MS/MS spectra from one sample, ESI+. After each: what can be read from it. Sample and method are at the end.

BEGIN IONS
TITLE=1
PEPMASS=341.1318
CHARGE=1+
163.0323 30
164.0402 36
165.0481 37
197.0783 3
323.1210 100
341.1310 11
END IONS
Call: Tentative composition C19H21N2O2S+. Estimated probability 0.56. RT 8.6 min.
Peak assignments: 163.0323 C8H7N2S+ | 164.0402 C8H8N2S+• | 165.0481 C8H9N2S+ | 323.1210 C19H19N2OS+ (H2O lost) | 341.1310 precursor

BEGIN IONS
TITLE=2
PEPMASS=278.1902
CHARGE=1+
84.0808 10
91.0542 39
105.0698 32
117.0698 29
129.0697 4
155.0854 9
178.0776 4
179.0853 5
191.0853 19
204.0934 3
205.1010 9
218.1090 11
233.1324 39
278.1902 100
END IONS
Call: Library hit: Amitriptyline; C20H23N; [M+H]+; CN(C)CCC=C1c2ccccc2CCc2ccccc21. Class: Benzenoids > Dibenzocycloheptenes. RT 9.0 min.
Peak assignments: 84.0808 C5H10N+ | 91.0542 C7H7+ benzyl/tropylium | 105.0698 C8H9+ | 117.0698 C9H9+ | 129.0697 C10H9+ | 155.0854 C12H11+ | 178.0776 C14H10+• | 179.0853 C14H11+ (C6H13N lost) | 191.0853 C15H11+ (C5H13N lost) | 205.1010 C16H13+ (C4H11N lost) | 218.1090 C17H14+• | 233.1324 C18H17+ (C2H7N lost) | 278.1902 precursor

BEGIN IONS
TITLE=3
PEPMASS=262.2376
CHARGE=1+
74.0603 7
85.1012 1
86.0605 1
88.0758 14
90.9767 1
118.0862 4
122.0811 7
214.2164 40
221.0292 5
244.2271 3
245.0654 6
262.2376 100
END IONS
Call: Composition C14H32NO3+; not identified further. Estimated probability 0.98. RT 9.0 min.
Peak assignments: 74.0603 C3H8NO+ | 88.0758 C4H10NO+ | 118.0862 C5H12NO2+ | 122.0811 C4H12NO3+ | 214.2164 C13H28NO+ (CH4O2 lost) | 244.2271 C14H30NO2+ (H2O lost) | 262.2376 precursor

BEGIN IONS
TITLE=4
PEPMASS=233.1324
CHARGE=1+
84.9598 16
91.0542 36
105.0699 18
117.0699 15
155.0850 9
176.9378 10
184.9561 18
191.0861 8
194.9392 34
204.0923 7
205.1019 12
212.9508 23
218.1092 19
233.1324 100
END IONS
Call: Composition C18H17+; not identified further. Estimated probability 0.97. RT 9.0 min.
Peak assignments: 91.0542 C7H7+ | 105.0699 C8H9+ | 117.0699 C9H9+ | 155.0850 C12H11+ (C6H6 lost) | 191.0861 C15H11+ (C3H6 lost) | 204.0923 C16H12+• | 205.1019 C16H13+ (C2H4 lost) | 218.1092 C17H14+• | 233.1324 precursor

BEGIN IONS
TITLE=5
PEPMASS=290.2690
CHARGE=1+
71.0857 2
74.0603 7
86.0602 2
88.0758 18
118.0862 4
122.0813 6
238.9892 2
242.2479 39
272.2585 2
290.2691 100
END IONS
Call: Tentative composition C16H36NO3+. Estimated probability 0.50. RT 9.4 min.
Possible structures for C16H36NO3 [M]+ (probability): dodecyl-hydroxy-bis(2-hydroxyethyl)azanium, CCCCCCCCCCCC[N+](O)(CCO)CCO: 0.43 | other: 0.57
Peak assignments: 71.0857 C5H11+ | 74.0603 C3H8NO+ | 86.0602 C4H8NO+ | 88.0758 C4H10NO+ | 118.0862 C5H12NO2+ | 122.0813 C4H12NO3+ | 242.2479 C15H32NO+ (CH4O2 lost) | 272.2585 C16H34NO2+ (H2O lost) | 290.2691 precursor

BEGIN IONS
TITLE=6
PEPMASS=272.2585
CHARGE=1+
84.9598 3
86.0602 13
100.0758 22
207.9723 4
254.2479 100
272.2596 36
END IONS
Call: Ion C16H34NO2+, likely [M+H]+ of C16H33NO2; structure open. Estimated probability 0.80. RT 9.5 min.
Possible structures for C16H33NO2 [M+H]+ (probability): CCCCCCCCCCCCN1CCOC(O)C1 (in silico): 0.11 | other: 0.89
Peak assignments: 86.0602 C4H8NO+ | 100.0758 C5H10NO+ | 254.2479 C16H32NO+ (H2O lost) | 272.2596 precursor

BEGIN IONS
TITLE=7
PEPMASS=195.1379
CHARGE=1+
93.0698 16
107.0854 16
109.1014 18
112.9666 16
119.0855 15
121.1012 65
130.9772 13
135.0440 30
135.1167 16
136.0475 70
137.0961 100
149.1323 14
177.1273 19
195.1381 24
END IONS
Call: Composition C12H19O2+; not identified further. Estimated probability 1.00. RT 9.9 min.
Possible structures for C12H18O2 [M+H]+ (probability): 3,4,4-trimethyl-5-(2-oxopropyl)cyclohex-2-en-1-one, CC(=O)CC1CC(=O)C=C(C)C1(C)C: 0.11 | 7,7-dimethyl-1-(2-oxopropyl)bicyclo[2.2.1]heptan-2-one, CC(=O)CC12CCC(CC1=O)C2(C)C: 0.07 | other: 0.82
Peak assignments: 93.0698 C7H9+ | 107.0854 C8H11+ (C4H8O2 lost) | 109.1014 C8H13+ (C4H6O2 lost) | 119.0855 C9H11+ (C3H8O2 lost) | 121.1012 C9H13+ (C3H6O2 lost) | 135.1167 C10H15+ (C2H4O2 lost) | 137.0961 C9H13O+ (C3H6O lost) | 149.1323 C11H17+ (CH2O2 lost) | 177.1273 C12H17O+ (H2O lost) | 195.1381 precursor

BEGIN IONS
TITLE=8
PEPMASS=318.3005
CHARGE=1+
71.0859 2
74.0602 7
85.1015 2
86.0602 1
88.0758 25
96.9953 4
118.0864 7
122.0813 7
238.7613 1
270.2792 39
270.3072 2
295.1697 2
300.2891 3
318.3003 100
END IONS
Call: Composition C18H40NO3+; not identified further. Estimated probability 0.99. RT 9.9 min.
Peak assignments: 71.0859 C5H11+ | 74.0602 C3H8NO+ | 85.1015 C6H13+ | 88.0758 C4H10NO+ | 118.0864 C5H12NO2+ | 122.0813 C4H12NO3+ | 270.2792 C17H36NO+ (CH4O2 lost) | 300.2891 C18H38NO2+ (H2O lost) | 318.3003 precursor

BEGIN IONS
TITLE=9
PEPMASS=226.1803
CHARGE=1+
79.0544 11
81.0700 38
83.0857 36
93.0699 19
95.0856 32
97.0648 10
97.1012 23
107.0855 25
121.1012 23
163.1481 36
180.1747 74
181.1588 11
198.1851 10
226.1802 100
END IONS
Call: Level 3: related to the [M+H-H2O]+ ion of Brassylic acid, O=C(O)CCCCCCCCCCCC(=O)O, with +HN -O (-0.9840 Da). Ion formula C13H24NO2+. Most simply O replaced by NH (such as acid to amide), position undetermined. Treat the relationship as a lead only. RT 10.0 min.
Peak assignments: 79.0544 C6H7+ | 81.0700 C6H9+ | 83.0857 C6H11+ | 93.0699 C7H9+ | 95.0856 C7H11+ | 97.0648 C6H9O+ | 97.1012 C7H13+ | 107.0855 C8H11+ | 121.1012 C9H13+ | 163.1481 C12H19+ (CH5NO2 lost) | 180.1747 C12H22N+ (CH2O2 lost) | 181.1588 C12H21O+ (CH3NO lost) | 226.1802 precursor

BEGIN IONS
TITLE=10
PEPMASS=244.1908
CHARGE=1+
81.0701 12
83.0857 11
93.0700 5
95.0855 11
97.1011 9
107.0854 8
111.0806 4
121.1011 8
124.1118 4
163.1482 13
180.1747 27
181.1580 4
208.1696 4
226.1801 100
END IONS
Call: Ion C13H26NO3+, likely [M+H]+ of C13H25NO3; structure open. Class: Fatty Acyls. Estimated probability 0.98. RT 10.0 min.
Possible structures for C13H25NO3 [M+H]+ (probability): 13-amino-13-oxotridecanoic acid, NC(=O)CCCCCCCCCCCC(=O)O (in silico): 0.21 | other: 0.79
Peak assignments: 81.0701 C6H9+ | 83.0857 C6H11+ | 93.0700 C7H9+ | 95.0855 C7H11+ | 97.1011 C7H13+ | 107.0854 C8H11+ | 121.1011 C9H13+ | 124.1118 C8H14N+ | 163.1482 C12H19+ (CH7NO3 lost) | 180.1747 C12H22N+ (CH2O2 + H2O lost) | 181.1580 C12H21O+ (CH5NO2 lost) | 208.1696 C13H22NO+ (2 H2O lost) | 226.1801 C13H24NO2+ (H2O lost)

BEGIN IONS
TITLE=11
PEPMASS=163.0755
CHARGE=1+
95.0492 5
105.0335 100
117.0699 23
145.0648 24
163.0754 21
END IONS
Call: Composition C10H11O2+; not identified further. Estimated probability 1.00. RT 10.1 min.
Peak assignments: 95.0492 C6H7O+ (C4H4O lost) | 105.0335 C7H5O+ (C3H6O lost) | 117.0699 C9H9+ (CH2O2 lost) | 145.0648 C10H9O+ (H2O lost) | 163.0754 precursor

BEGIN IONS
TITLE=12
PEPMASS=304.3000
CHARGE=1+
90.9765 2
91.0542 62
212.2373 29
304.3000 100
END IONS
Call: [M]+ of C21H38N: Benzododecinium, CCCCCCCCCCCC[N+](C)(C)Cc1ccccc1, or an isomer much like it. Class: Benzene and substituted derivatives. Estimated probability 0.97. RT 10.2 min.
Possible structures for C21H38N [M]+ (probability): Benzododecinium, CCCCCCCCCCCC[N+](C)(C)Cc1ccccc1: 0.97 | other: 0.03
Peak assignments: 91.0542 C7H7+ | 212.2373 C14H30N+ (C7H8 lost) | 304.3000 precursor

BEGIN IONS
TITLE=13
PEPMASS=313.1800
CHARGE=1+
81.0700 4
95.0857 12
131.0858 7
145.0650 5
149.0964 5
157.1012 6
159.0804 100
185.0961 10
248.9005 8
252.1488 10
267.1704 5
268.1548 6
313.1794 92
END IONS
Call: Composition C20H25O3+; not identified further. Class: Prenol lipids. Estimated probability 1.00. RT 10.3 min.
Peak assignments: 81.0700 C6H9+ | 95.0857 C7H11+ | 131.0858 C10H11+ | 145.0650 C10H9O+ | 149.0964 C10H13O+ | 157.1012 C12H13+ | 159.0804 C11H11O+ | 185.0961 C13H13O+ | 313.1794 precursor

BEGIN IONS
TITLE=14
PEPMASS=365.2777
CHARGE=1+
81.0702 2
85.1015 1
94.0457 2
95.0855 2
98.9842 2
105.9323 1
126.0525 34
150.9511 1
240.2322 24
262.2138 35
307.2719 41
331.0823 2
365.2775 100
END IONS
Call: [M+Na]+ of C19H38N2O3: Lauramidopropyl betaine, CCCCCCCCCCCC(=O)NCCC[N+](C)(C)CC(=O)[O-], or an isomer much like it. Class: Carboxylic acids and derivatives. Estimated probability 0.94. RT 10.3 min.
Possible structures for C19H38N2O3 [M+Na]+ (probability): Lauramidopropyl betaine, CCCCCCCCCCCC(=O)NCCC[N+](C)(C)CC(=O)[O-]: 0.94 | other: 0.06
Peak assignments: 81.0702 C6H9+ | 95.0855 C7H11+ | 126.0525 C4H9NNaO2+ | 240.2322 C15H30NO+ | 262.2138 C15H29NNaO+ | 307.2719 C17H36N2NaO+ (C2H2O2 lost) | 365.2775 precursor

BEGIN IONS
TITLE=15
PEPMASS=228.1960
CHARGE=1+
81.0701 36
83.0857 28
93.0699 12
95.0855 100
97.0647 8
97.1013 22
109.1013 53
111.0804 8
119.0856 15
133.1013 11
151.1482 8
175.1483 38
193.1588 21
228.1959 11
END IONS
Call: Composition C13H26NO2+; not identified further. Class: Fatty Acyls. Estimated probability 1.00. RT 10.4 min.
Peak assignments: 81.0701 C6H9+ | 83.0857 C6H11+ | 93.0699 C7H9+ | 95.0855 C7H11+ | 97.0647 C6H9O+ | 97.1013 C7H13+ | 109.1013 C8H13+ | 111.0804 C7H11O+ | 119.0856 C9H11+ | 133.1013 C10H13+ (C3H13NO2 lost) | 151.1482 C11H19+ (C2H7NO2 lost) | 175.1483 C13H19+ (2 H2O + NH3 lost) | 193.1588 C13H21O+ (H2O + NH3 lost) | 228.1959 precursor

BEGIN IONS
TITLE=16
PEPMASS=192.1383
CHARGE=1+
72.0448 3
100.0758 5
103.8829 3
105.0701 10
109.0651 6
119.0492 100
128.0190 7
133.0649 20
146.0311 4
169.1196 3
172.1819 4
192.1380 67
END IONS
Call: Composition C12H18NO+; not identified further. Class: Benzene and substituted derivatives. Estimated probability 1.00. RT 10.4 min.
Peak assignments: 100.0758 C5H10NO+ (C7H8 lost) | 105.0701 C8H9+ (C4H9NO lost) | 109.0651 C7H9O+ (C5H9N lost) | 119.0492 C8H7O+ (C4H11N lost) | 133.0649 C9H9O+ (C3H9N lost) | 192.1380 precursor

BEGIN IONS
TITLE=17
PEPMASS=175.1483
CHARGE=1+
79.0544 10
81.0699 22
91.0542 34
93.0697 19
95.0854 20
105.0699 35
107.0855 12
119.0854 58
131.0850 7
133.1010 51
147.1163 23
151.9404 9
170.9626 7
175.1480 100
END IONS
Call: Composition C13H19+; not identified further. Possibly formed in the source. Estimated probability 1.00. RT 10.5 min.
Peak assignments: 79.0544 C6H7+ (C7H12 lost) | 81.0699 C6H9+ (C7H10 lost) | 91.0542 C7H7+ (C6H12 lost) | 93.0697 C7H9+ (C6H10 lost) | 95.0854 C7H11+ (C6H8 lost) | 105.0699 C8H9+ (C5H10 lost) | 107.0855 C8H11+ (C5H8 lost) | 119.0854 C9H11+ (C4H8 lost) | 131.0850 C10H11+ (C3H8 lost) | 133.1010 C10H13+ (C3H6 lost) | 147.1163 C11H15+ (C2H4 lost) | 175.1480 precursor

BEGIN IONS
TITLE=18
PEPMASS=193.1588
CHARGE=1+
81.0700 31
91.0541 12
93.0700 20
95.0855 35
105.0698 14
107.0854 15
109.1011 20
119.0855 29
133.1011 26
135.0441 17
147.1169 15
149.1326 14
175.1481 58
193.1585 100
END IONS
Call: Level 3: related to the [M+H-2H2O]+ ion of 12-Hydroxy lauric acid, O=C(O)CCCCCCCCCCCO, with +C (+12.0000 Da). That gives C13H21O+. Treat the relationship as a lead only. RT 10.5 min.
Peak assignments: 81.0700 C6H9+ | 91.0541 C7H7+ | 93.0700 C7H9+ | 95.0855 C7H11+ (C6H10O lost) | 105.0698 C8H9+ (C5H12O lost) | 107.0854 C8H11+ (C5H10O lost) | 109.1011 C8H13+ (C5H8O lost) | 119.0855 C9H11+ (C4H10O lost) | 133.1011 C10H13+ (C3H8O lost) | 147.1169 C11H15+ (C2H6O lost) | 149.1326 C11H17+ (C2H4O lost) | 175.1481 C13H19+ (H2O lost) | 193.1585 precursor

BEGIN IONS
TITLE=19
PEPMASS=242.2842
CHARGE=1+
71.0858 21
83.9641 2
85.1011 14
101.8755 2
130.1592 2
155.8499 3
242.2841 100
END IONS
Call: Composition C16H36N+; not identified further. Class: Organonitrogen compounds. Estimated probability 1.00. RT 10.5 min.
Peak assignments: 71.0858 C5H11+ | 85.1011 C6H13+ | 130.1592 C8H20N+ | 242.2841 precursor

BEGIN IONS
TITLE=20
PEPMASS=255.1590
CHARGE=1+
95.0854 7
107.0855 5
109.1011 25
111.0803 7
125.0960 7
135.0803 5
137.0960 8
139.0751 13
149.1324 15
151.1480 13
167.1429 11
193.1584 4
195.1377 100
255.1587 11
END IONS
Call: Composition C14H23O4+; not identified further. Estimated probability 0.99. RT 10.6 min.
Peak assignments: 95.0854 C7H11+ | 107.0855 C8H11+ | 109.1011 C8H13+ | 111.0803 C7H11O+ | 125.0960 C8H13O+ | 135.0803 C9H11O+ | 137.0960 C9H13O+ | 139.0751 C8H11O2+ | 149.1324 C11H17+ | 151.1480 C11H19+ | 167.1429 C11H19O+ (C3H4O3 lost) | 193.1584 C13H21O+ (CH2O3 lost) | 195.1377 C12H19O2+ (C2H4O2 lost) | 255.1587 precursor

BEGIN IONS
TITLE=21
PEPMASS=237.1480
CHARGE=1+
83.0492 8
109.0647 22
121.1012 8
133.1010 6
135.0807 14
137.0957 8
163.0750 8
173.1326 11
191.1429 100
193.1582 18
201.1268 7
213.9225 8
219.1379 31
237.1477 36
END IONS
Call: Ion C14H21O3+, likely [M+H]+ of C14H20O3; structure open. Estimated probability 0.98. RT 10.6 min.
Peak assignments: 83.0492 C5H7O+ | 109.0647 C7H9O+ | 121.1012 C9H13+ | 133.1010 C10H13+ | 135.0807 C9H11O+ | 137.0957 C9H13O+ | 163.0750 C10H11O2+ (C4H10O lost) | 173.1326 C13H17+ (CH2O2 + H2O lost) | 191.1429 C13H19O+ (CH2O2 lost) | 193.1582 C13H21O+ (CO2 lost) | 201.1268 C14H17O+ (2 H2O lost) | 219.1379 C14H19O2+ (H2O lost) | 237.1477 precursor

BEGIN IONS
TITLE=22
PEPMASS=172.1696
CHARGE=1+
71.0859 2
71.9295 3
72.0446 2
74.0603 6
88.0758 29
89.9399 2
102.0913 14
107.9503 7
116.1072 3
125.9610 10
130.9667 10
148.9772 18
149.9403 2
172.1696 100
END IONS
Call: Ion C10H22NO+, likely [M+H]+ of C10H21NO; structure open. Estimated probability 0.96. RT 11.1 min.
Possible structures for C10H21NO [M+H]+ (probability): Decanamide, CCCCCCCCCC(N)=O: 0.12 | N,N-Dimethyloctanamide, CCCCCCCC(=O)N(C)C: 0.07 | other: 0.81
Peak assignments: 71.0859 C5H11+ | 72.0446 C3H6NO+ | 74.0603 C3H8NO+ (C7H14 lost) | 88.0758 C4H10NO+ (C6H12 lost) | 102.0913 C5H12NO+ (C5H10 lost) | 116.1072 C6H14NO+ (C4H8 lost) | 172.1696 precursor

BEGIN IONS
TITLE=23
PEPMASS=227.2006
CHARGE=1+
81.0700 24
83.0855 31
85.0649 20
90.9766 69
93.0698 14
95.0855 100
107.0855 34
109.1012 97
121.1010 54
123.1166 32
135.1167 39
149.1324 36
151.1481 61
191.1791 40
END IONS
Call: Ion C14H27O2+, likely [M+H]+ of C14H26O2; structure open. Estimated probability 0.95. RT 11.4 min.
Peak assignments: 81.0700 C6H9+ | 83.0855 C6H11+ | 85.0649 C5H9O+ | 93.0698 C7H9+ | 95.0855 C7H11+ | 107.0855 C8H11+ | 109.1012 C8H13+ | 121.1010 C9H13+ | 123.1166 C9H15+ | 149.1324 C11H17+ (C3H10O2 lost) | 151.1481 C11H19+ (C3H8O2 lost) | 191.1791 C14H23+ (2 H2O lost)

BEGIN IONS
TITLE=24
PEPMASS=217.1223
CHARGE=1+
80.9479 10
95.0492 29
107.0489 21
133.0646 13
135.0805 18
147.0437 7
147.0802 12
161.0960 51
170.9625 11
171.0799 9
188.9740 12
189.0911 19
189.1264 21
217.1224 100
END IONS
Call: Composition C14H17O2+; not identified further. Estimated probability 0.99. RT 11.4 min.
Peak assignments: 95.0492 C6H7O+ | 107.0489 C7H7O+ | 133.0646 C9H9O+ (C5H8O lost) | 135.0805 C9H11O+ (C5H6O lost) | 147.0437 C9H7O2+ (C5H10 lost) | 147.0802 C10H11O+ (C4H6O lost) | 161.0960 C11H13O+ (C3H4O lost) | 171.0799 C12H11O+ (C2H6O lost) | 189.0911 C12H13O2+ (C2H4 lost) | 189.1264 C13H17O+ (CO lost) | 217.1224 precursor

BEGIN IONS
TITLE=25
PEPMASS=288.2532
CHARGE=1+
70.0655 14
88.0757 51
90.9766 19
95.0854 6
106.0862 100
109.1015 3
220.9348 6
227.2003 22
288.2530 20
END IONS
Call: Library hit: Lauryl diethanolamide; C16H33NO3; [M+H]+; CCCCCCCCCCCC(=O)N(CCO)CCO. Chain, branch and double-bond positions are not determined. (Lipids and lipid-like molecules > Fatty Acyls). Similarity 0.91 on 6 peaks. RT 11.5 min.
Peak assignments: 70.0655 C4H8N+ | 88.0757 C4H10NO+ | 95.0854 C7H11+ | 106.0862 C4H12NO2+ | 109.1015 C8H13+ | 227.2003 C14H27O2+ (C2H7NO lost) | 288.2530 precursor

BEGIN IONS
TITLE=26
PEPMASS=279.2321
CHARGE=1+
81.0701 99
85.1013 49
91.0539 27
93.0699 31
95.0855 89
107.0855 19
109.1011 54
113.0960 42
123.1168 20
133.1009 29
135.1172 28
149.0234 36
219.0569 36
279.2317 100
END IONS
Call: Composition C18H31O2+; not identified further. Estimated probability 1.00. RT 11.7 min.
Peak assignments: 81.0701 C6H9+ | 85.1013 C6H13+ | 91.0539 C7H7+ | 93.0699 C7H9+ | 95.0855 C7H11+ | 107.0855 C8H11+ | 109.1011 C8H13+ | 113.0960 C7H13O+ | 123.1168 C9H15+ | 133.1009 C10H13+ | 135.1172 C10H15+ | 279.2317 precursor

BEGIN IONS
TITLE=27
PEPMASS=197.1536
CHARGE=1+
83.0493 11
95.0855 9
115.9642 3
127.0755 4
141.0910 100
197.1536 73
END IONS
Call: Composition C12H21O2+; not identified further. Estimated probability 1.00. RT 11.7 min.
Peak assignments: 83.0493 C5H7O+ | 95.0855 C7H11+ | 127.0755 C7H11O2+ (C5H10 lost) | 141.0910 C8H13O2+ (C4H8 lost) | 197.1536 precursor

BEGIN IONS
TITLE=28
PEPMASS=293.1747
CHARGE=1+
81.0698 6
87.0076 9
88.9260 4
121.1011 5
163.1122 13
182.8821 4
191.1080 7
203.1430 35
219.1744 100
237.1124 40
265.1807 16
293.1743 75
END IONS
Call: Ion C17H25O4+, likely [M+H]+ of C17H24O4; structure open. Estimated probability 0.93. RT 11.8 min.
Possible structures for C17H24O4 [M+H]+ (probability): 3-(3,5-ditert-butyl-4-hydroxyphenyl)-2-oxopropanoic acid, CC(C)(C)c1cc(CC(=O)C(=O)O)cc(C(C)(C)C)c1O: 0.48 | other: 0.52
Peak assignments: 81.0698 C6H9+ | 87.0076 C3H3O3+ | 121.1011 C9H13+ | 163.1122 C11H15O+ | 203.1430 C14H19O+ (C3H6O3 lost) | 219.1744 C15H23O+ (C2H2O3 lost) | 237.1124 C13H17O4+ (C4H8 lost) | 265.1807 C16H25O3+ (CO lost) | 293.1743 precursor

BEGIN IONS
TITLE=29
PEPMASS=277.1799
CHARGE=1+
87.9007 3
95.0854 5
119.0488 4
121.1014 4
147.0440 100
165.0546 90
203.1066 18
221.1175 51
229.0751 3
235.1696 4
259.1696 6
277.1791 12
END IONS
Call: Composition C17H25O3+; not identified further. Class: Cinnamic acids and derivatives. Estimated probability 1.00. RT 11.8 min.
Peak assignments: 95.0854 C7H11+ | 119.0488 C8H7O+ | 147.0440 C9H7O2+ | 165.0546 C9H9O3+ | 203.1066 C13H15O2+ (C4H10O lost) | 221.1175 C13H17O3+ (C4H8 lost) | 235.1696 C15H23O2+ (C2H2O lost) | 259.1696 C17H23O2+ (H2O lost) | 277.1791 precursor

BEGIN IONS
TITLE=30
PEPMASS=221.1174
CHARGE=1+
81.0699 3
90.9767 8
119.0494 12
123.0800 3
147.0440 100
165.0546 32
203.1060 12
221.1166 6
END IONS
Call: Composition C13H17O3+; not identified further. Estimated probability 1.00. RT 11.8 min.
Peak assignments: 119.0494 C8H7O+ | 147.0440 C9H7O2+ (C4H10O lost) | 165.0546 C9H9O3+ (C4H8 lost) | 203.1060 C13H15O2+ (H2O lost) | 221.1166 precursor

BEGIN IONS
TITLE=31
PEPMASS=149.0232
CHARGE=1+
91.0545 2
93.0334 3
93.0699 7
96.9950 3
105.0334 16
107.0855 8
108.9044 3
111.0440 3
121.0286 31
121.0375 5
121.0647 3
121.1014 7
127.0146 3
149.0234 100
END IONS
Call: Composition C8H5O3+; not identified further. Estimated probability 1.00. RT 12.1 min.
Peak assignments: 93.0334 C6H5O+ (C2O2 lost) | 105.0334 C7H5O+ (CO2 lost) | 121.0286 C7H5O2+ (CO lost) | 149.0234 precursor

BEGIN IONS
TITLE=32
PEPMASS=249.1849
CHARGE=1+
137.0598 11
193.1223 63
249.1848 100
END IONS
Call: Composition C16H25O2+; not identified further. Estimated probability 1.00. RT 12.2 min.
Peak assignments: 137.0598 C8H9O2+ | 193.1223 C12H17O2+ (C4H8 lost) | 249.1848 precursor

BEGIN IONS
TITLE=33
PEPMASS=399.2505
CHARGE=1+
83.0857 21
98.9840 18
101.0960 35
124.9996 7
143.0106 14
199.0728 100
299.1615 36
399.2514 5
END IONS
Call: [M+H]+, C18H39O7P, CCCCOCCOP(=O)(OCCOCCCC)OCCOCCCC, Tri(butoxyethyl)phosphate [level 2]. Compound class: Organic acids and derivatives / Organic phosphoric acids and derivatives. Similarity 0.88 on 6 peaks. RT 12.3 min.
Peak assignments: 83.0857 C6H11+ | 98.9840 H4O4P+ | 101.0960 C6H13O+ | 124.9996 C2H6O4P+ | 143.0106 C2H8O5P+ | 199.0728 C6H16O5P+ | 299.1615 C12H28O6P+ | 399.2514 precursor

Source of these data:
MS platform: Q Exactive
Study design: Validation of annotations of leucinostatins and streptomycins in culture extracts of a fungal symbiont (Penicillium/Ampelomyces). Authentic compounds were co-injected with the extract, with blank injections between samples.
Sample metadata: method: Q Exactive, Scherzo column; run type: blank
Data set: Fungal symbiont annotation validation
